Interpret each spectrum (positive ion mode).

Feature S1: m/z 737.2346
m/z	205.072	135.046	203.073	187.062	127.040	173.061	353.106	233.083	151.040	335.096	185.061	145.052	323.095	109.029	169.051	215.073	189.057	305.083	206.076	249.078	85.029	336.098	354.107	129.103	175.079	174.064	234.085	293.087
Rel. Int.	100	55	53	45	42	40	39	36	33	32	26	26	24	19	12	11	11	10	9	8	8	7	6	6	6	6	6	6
ann	C8H13O6+	C8H7O2+	C12H11O3+	C8H11O5+	C6H7O3+	C11H9O2+	-	C13H13O4+	C8H7O3+	C13H19O10+	C12H9O2+	-	C19H15O5+	C6H5O2+	C8H9O4+	-	-	C19H13O4+	-	C13H13O5+	C4H5O2+	-	-	-	-	-	-	C11H17O9+
ID: Likely formula C34H40O18 ([M+H]+, ion C34H41O18+). Estimated probability 0.96. Retention 285 s.
Structure candidates for C34H40O18 [M+H]+, most likely first: CC(=O)OCC1OC(Oc2cc3c(cc2C2OCC4C(c5ccc6c(c5)OCO6)OCC24)OCO3)C(OC2OC(CO)C(O)C(O)C2O)C(O)C1O (in silico), p=0.15 | something else, p=0.85

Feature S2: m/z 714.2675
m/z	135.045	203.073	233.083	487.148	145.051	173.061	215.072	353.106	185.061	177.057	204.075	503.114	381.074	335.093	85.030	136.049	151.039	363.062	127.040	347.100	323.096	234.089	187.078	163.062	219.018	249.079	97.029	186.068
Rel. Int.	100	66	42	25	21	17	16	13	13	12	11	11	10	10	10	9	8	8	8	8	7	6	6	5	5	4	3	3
ann	C8H7O2+	C12H11O3+	C13H13O4+	C21H27O13+	C6H9O4+	C11H9O2+	C13H11O3+	-	C12H9O2+	C10H9O3+	-	-	-	C20H15O5+	C4H5O2+	-	C8H7O3+	-	C6H7O3+	C14H19O10+	-	-	-	C6H11O5+	-	-	-	-
ID: Likely formula C32H40O17 ([M+NH4]+, ion C32H44NO17+). Estimated probability 0.93. Retention 272 s.
Structure candidates for C32H40O17 [M+NH4]+, most likely first: Sesamolinol 4'-O-b-glucosyl (1->6)-O-b-glucoside, COc1cc(OC2OCC3C(c4ccc5c(c4)OCO5)OCC23)ccc1OC1OC(COC2OC(CO)C(O)C(O)C2O)C(O)C(O)C1O, p=0.17 | something else, p=0.83

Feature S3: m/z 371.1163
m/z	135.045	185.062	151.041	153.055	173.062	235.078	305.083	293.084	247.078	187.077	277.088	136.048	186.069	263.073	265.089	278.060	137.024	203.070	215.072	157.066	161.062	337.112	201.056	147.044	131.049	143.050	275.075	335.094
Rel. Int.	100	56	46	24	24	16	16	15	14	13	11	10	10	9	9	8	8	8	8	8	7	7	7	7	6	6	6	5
ann	C8H7O2+	C12H9O2+ (loss of C8H10O5)	-	C8H9O3+	C11H9O2+ (loss of C9H10O5)	-	C19H13O4+ (loss of CH6O3)	C18H13O4+ (loss of C2H6O3)	C17H11O2+ (loss of C3H8O5)	C12H11O2+ (loss of C8H8O5)	C18H13O3+ (loss of C2H6O4)	-	-	C17H11O3+ (loss of C3H8O4)	C17H13O3+ (loss of C3H6O4)	-	C7H5O3+	C12H11O3+ (loss of C8H8O4)	C13H11O3+ (loss of C7H8O4)	C11H9O+	-	-	C12H9O3+ (loss of C8H10O4)	C9H7O2+	C9H7O+	C10H7O+	-	C20H15O5+ (loss of 2 H2O)
ID: Likely formula C20H18O7 ([M+H]+, ion C20H19O7+). Estimated probability 0.95. Retention 270 s.
Structure candidates for C20H18O7 [M+H]+, most likely first: sesamolin, c1cc2c(cc1OC1OCC3C(c4ccc5c(c4)OCO5)OCC13)OCO2, p=0.30 | Episesaminol, Oc1cc2c(cc1C1OCC3C(c4ccc5c(c4)OCO5)OCC13)OCO2, p=0.18 | Oc1cc(C2OCC3C(c4ccc5c(c4)OCO5)OCC23)cc2c1OCO2, p=0.06 | 4-Hydroxysesamin, OC1OC(c2ccc3c(c2)OCO3)C2COC(c3ccc4c(c3)OCO4)C12, p=0.05 | something else, p=0.41

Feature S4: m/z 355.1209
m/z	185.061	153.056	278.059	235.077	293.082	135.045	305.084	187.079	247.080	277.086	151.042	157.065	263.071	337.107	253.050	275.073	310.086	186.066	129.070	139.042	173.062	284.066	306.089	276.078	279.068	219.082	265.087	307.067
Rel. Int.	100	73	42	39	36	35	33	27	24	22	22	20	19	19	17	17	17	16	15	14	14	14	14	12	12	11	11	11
ann	C12H9O2+ (loss of C8H10O4)	C8H9O3+	-	C16H11O2+ (loss of C4H8O4)	C18H13O4+ (loss of C2H6O2)	C8H7O2+	C19H13O4+ (loss of CH6O2)	-	-	C18H13O3+ (loss of C2H6O3)	-	C11H9O+ (loss of C9H10O5)	C17H11O3+ (loss of C3H8O3)	C20H17O5+ (loss of H2O)	C15H9O4+ (loss of C5H10O2)	C18H11O3+ (loss of C2H8O3)	-	-	C10H9+	-	-	-	-	-	C17H11O4+ (loss of C3H8O2)	C16H11O+ (loss of C4H8O5)	C17H13O3+ (loss of C3H6O3)	-
ID: The ion is C20H19O6+. Estimated probability 0.99. Retention 289 s.

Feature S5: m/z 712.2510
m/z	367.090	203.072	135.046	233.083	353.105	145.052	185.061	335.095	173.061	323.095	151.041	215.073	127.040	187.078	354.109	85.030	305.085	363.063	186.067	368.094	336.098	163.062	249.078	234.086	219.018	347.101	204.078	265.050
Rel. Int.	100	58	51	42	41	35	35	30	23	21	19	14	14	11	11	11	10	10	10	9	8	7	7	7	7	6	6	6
ann	C13H19O12+	C12H11O3+	C8H7O2+	C13H13O4+	C20H17O6+	-	C12H9O2+	-	C11H9O2+	-	C8H7O3+	C13H11O3+	C6H7O3+	-	-	C4H5O2+	-	-	-	-	-	C6H11O5+	C13H13O5+	-	-	-	-	C16H9O4+
ID: The ion is C32H42NO17+. Estimated probability 1.00. Retention 268 s.

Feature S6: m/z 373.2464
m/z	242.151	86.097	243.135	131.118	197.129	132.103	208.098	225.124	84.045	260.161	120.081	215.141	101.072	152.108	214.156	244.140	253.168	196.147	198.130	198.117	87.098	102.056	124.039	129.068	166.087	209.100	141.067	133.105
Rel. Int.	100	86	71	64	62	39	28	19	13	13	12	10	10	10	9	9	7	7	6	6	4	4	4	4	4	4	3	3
ann	C11H20N3O3+ (loss of C6H13NO2)	C5H12N+	C11H19N2O4+ (loss of C6H14N2O)	C6H15N2O+	C10H17N2O2+ (loss of C7H16N2O3)	C6H14NO2+	-	C11H17N2O3+ (loss of C6H16N2O2)	C4H6NO+	C11H22N3O4+ (loss of C6H11NO)	C8H10N+	C10H19N2O3+ (loss of C7H14N2O2)	C4H9N2O+	C9H14NO+	C10H20N3O2+ (loss of C7H13NO3)	-	-	-	-	-	-	C4H8NO2+	C6H6NO2+	C5H9N2O2+	-	-	-	-
ID: Likely formula C17H32N4O5 ([M+H]+, ion C17H33N4O5+). Estimated probability 0.99. Retention 215 s.

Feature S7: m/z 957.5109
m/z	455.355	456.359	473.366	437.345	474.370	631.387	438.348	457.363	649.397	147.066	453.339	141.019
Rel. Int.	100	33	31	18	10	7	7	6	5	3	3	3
ann	C30H47O3+	-	C30H49O4+	-	-	-	-	-	-	-	-	-
ID: Likely formula C48H76O19 ([M+H]+, ion C48H77O19+). Estimated probability 0.98. Retention 308 s.

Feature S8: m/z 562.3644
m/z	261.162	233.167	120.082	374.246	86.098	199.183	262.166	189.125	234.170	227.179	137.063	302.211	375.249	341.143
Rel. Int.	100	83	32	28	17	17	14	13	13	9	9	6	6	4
ann	C15H21N2O2+	C14H21N2O+	C8H10N+	-	C5H12N+	C11H23N2O+	-	C8H17N2O3+	-	C17H23+	-	-	-	-
ID: Likely formula C29H47N5O6 ([M+H]+, ion C29H48N5O6+). Estimated probability 0.91. Retention 278 s.

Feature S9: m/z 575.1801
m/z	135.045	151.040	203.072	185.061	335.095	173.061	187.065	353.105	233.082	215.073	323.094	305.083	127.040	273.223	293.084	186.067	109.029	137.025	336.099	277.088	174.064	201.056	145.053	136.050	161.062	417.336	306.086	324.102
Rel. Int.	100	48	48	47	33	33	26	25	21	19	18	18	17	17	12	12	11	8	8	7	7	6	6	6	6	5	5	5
ann	C8H7O2+	C8H7O3+	C12H11O3+	C12H9O2+	C20H15O5+	C11H9O2+	-	C20H17O6+	C13H13O4+	C13H11O3+	C19H15O5+	C19H13O4+	C6H7O3+	-	C18H13O4+	-	C6H5O2+	C7H5O3+	-	C18H13O3+	-	C12H9O3+	-	-	-	-	-	-
ID: Likely formula C28H30O13 ([M+H]+, ion C28H31O13+). Estimated probability 0.91. Retention 302 s.
Structure candidates for C28H30O13 [M+H]+, most likely first: CC(=O)OCC1OC(Oc2cc3c(cc2C2OCC4C(c5ccc6c(c5)OCO6)OCC24)OCO3)C(O)C(O)C1O (in silico), p=0.19 | something else, p=0.81

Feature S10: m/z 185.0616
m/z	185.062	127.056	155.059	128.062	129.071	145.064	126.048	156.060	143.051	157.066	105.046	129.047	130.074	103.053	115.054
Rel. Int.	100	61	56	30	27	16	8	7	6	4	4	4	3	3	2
ann	precursor	C10H7+ (loss of C2H2O2)	-	-	C10H9+ (loss of C2O2)	-	-	-	-	-	-	-	-	C8H7+ (loss of C4H2O2)	-
ID: The ion is C12H9O2+. Estimated probability 1.00. Retention 273 s.
Structure candidates for C12H10O3 [M+H-H2O]+, most likely first: 2-Naphthoxyacetic acid, O=C(O)COc1ccc2ccccc2c1, p=0.40 | something else, p=0.60

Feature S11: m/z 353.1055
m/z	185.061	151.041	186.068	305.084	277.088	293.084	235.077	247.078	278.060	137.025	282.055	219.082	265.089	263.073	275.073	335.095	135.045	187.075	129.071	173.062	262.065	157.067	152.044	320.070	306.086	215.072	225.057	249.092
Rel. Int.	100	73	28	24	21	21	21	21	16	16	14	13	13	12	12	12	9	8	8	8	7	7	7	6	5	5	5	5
ann	C12H9O2+ (loss of C8H8O4)	C8H7O3+	-	C19H13O4+ (loss of CH4O2)	C18H13O3+ (loss of C2H4O3)	C18H13O4+ (loss of C2H4O2)	C16H11O2+ (loss of C4H6O4)	C17H11O2+ (loss of C3H6O4)	-	C7H5O3+	-	C16H11O+ (loss of C4H6O5)	C17H13O3+ (loss of C3H4O3)	C17H11O3+ (loss of C3H6O3)	C18H11O3+ (loss of C2H6O3)	C20H15O5+ (loss of H2O)	C8H7O2+	C12H11O2+ (loss of C8H6O4)	C10H9+	-	-	-	-	-	-	C13H11O3+ (loss of C7H6O3)	C14H9O3+ (loss of C6H8O3)	C17H13O2+ (loss of C3H4O4)
ID: The ion is C20H17O6+. Estimated probability 1.00. Retention 272 s.

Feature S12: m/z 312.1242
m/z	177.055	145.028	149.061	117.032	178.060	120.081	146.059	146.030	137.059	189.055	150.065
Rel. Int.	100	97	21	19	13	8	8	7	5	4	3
ann	C10H9O3+ (loss of C8H9NO)	C9H5O2+ (loss of C9H13NO2)	C9H9O2+ (loss of C9H9NO2)	C8H5O+ (loss of C10H13NO3)	-	C8H10N+ (loss of C10H8O4)	-	-	-	-	-
ID: The ion is C18H18NO4+. Estimated probability 1.00. Retention 232 s.

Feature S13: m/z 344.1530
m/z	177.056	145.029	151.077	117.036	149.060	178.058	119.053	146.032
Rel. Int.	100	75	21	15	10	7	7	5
ann	C10H9O3+ (loss of C9H13NO2)	C9H5O2+ (loss of C10H17NO3)	C9H11O2+ (loss of C10H11NO3)	-	C9H9O2+ (loss of C10H13NO3)	-	-	-
ID: The ion is C19H22NO5+. Estimated probability 1.00. Retention 273 s.

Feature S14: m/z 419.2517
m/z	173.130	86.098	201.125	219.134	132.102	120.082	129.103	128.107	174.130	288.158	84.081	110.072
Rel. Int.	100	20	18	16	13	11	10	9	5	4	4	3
ann	C8H17N2O2+	C5H12N+	C9H17N2O3+	C9H19N2O4+	C6H14NO2+	C8H10N+	C6H13N2O+	C7H14NO+	-	-	C5H10N+	-
ID: Likely formula C18H34N4O7 ([M+H]+, ion C18H35N4O7+). Estimated probability 0.94. Retention 215 s.
Structure candidates for C18H34N4O7 [M+H]+, most likely first: CC(C)CC(NC(=O)C(CO)NC(=O)C(CC(C)C)NC(=O)C(N)CO)C(=O)O (in silico), p=0.04 | CCC(C)C(NC(=O)C(N)CO)C(=O)NC(CO)C(=O)NC(CC(C)C)C(=O)O (in silico), p=0.03 | CCC(C)C(NC(=O)C(CO)NC(=O)C(NC(=O)C(N)CO)C(C)CC)C(=O)O (in silico), p=0.03 | something else, p=0.90

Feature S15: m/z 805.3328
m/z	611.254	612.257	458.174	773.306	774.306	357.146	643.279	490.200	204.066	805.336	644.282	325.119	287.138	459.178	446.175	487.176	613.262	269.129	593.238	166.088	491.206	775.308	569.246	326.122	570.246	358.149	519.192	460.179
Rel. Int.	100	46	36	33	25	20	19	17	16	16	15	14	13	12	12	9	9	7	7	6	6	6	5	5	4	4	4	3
ann	-	-	-	C40H45N4O12+ (loss of CH4O)	-	C19H21N2O5+	C35H39N4O8+ (loss of C6H10O5)	-	C11H10NO3+	precursor	-	C18H17N2O4+	-	-	-	-	-	C16H17N2O2+	-	C9H12NO2+	-	-	-	-	-	-	-	-
ID: C41H48N4O13, [M+H]+: Ep-PxB-5 or an isomer (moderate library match). C=CC1=C(C)C(=Cc2[nH]c(C3c4[nH]c(Cc5[nH]c(C=O)c(C)c5CCOC5OC(CO)C(O)C(O)C5O)c(C)c4C(=O)C3C(=O)OC)c(CCC(=O)O)c2C)NC1=O. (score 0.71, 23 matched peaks). Retention 300 s.

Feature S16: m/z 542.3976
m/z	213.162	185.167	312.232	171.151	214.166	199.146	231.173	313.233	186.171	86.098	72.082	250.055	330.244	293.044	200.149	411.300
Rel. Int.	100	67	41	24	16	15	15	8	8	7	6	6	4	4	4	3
ann	C16H21+	-	C16H30N3O3+	-	-	C10H19N2O2+	-	-	-	C5H12N+	C4H10N+	-	-	-	-	-
ID: Likely formula C27H51N5O6 ([M+H]+, ion C27H52N5O6+). Estimated probability 0.95. Retention 260 s.

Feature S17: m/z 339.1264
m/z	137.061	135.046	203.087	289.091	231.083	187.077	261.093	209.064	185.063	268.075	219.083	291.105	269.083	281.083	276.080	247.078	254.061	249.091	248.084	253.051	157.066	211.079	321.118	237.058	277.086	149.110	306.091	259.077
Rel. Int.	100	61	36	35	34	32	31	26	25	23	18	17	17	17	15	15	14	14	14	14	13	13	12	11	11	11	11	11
ann	C8H9O2+	C8H7O2+	C16H11+ (loss of C4H8O5)	-	-	C12H11O2+ (loss of C8H8O3)	C18H13O2+ (loss of C2H6O3)	-	-	-	-	-	C16H13O4+ (loss of C4H6O)	C17H13O4+ (loss of C3H6O)	-	C17H11O2+ (loss of C3H8O3)	-	C17H13O2+ (loss of C3H6O3)	-	C15H9O4+ (loss of C5H10O)	C11H9O+ (loss of C9H10O4)	-	-	-	C18H13O3+ (loss of C2H6O2)	-	-	C18H11O2+ (loss of C2H8O3)
ID: The ion is C20H19O5+. Estimated probability 1.00. Retention 258 s.

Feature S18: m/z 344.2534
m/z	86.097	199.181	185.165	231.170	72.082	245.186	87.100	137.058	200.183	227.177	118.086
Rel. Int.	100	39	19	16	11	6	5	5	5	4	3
ann	C5H12N+	C11H23N2O+ (loss of C6H11NO3)	C10H21N2O+ (loss of C7H13NO3)	C11H23N2O3+ (loss of C6H11NO)	C4H10N+	C12H25N2O3+ (loss of C5H9NO)	-	-	-	-	-
ID: Level 3: related to the [M+H]+ ion of H-Leu-Ile-OH, CCC(C)C(NC(=O)C(N)CC(C)C)C(=O)O, with +C5H9NO (+99.0684 Da). Formula C17H33N3O4, [M+H]+. The formula is firmer than the structure. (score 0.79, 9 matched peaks). Retention 223 s.

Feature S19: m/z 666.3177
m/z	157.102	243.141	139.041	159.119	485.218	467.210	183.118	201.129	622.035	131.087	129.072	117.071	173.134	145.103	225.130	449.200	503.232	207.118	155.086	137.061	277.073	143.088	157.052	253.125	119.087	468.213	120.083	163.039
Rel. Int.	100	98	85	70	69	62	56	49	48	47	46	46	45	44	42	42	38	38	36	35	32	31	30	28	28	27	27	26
ann	C12H13+	C16H19O2+	C7H7O3+	-	C27H33O8+ (loss of C6H15NO5)	C20H35O12+ (loss of C13H13NO)	C14H15+	C14H17O+	-	C10H11+	-	C9H9+	C13H17+	C11H13+	C16H17O+	C20H33O11+	-	C16H15+	C12H11+	C8H9O2+	C14H13O6+	-	-	C17H17O2+	C9H11+	-	-	-
ID: [M+H]+ of C33H47NO13. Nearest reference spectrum Natamycin, O1C2C=CC(=O)OC(C)CC=CC=CC=CC=CC(OC3OC(C)C(O)C(N)C3O)CC3OC(O)(CC(O)CC12)CC(O)C3C(=O)O; the fit is partial, so an isomer is as likely. Retention 290 s.

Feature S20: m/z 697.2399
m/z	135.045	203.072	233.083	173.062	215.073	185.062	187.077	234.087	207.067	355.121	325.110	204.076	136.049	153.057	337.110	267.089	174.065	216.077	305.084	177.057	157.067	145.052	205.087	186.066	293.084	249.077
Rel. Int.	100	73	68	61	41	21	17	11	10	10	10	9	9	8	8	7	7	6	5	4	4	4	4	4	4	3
ann	C8H7O2+	C12H11O3+	C13H13O4+	C11H9O2+	C13H11O3+	C12H9O2+	C12H11O2+	-	C11H11O4+	C20H19O6+	C19H17O5+	-	-	-	C20H17O5+	C13H15O6+	-	-	C19H13O4+	C10H9O3+	-	-	C12H13O3+	-	-	-
ID: The ion is C32H41O17+. Estimated probability 0.98. Retention 271 s.

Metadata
Source given for the study: food metagenome
Mass spectrometer: maXis
Sample metadata: food category: food_source_plant; setting: solid material, frozen; material: Hummus; method: C18 reverse phase UHPLC, ESI positive, Bruker maXis impact HD; extract: ethanol-water (19:1)
Study: GFOP - Food - Beverage - Data set 1
Tags: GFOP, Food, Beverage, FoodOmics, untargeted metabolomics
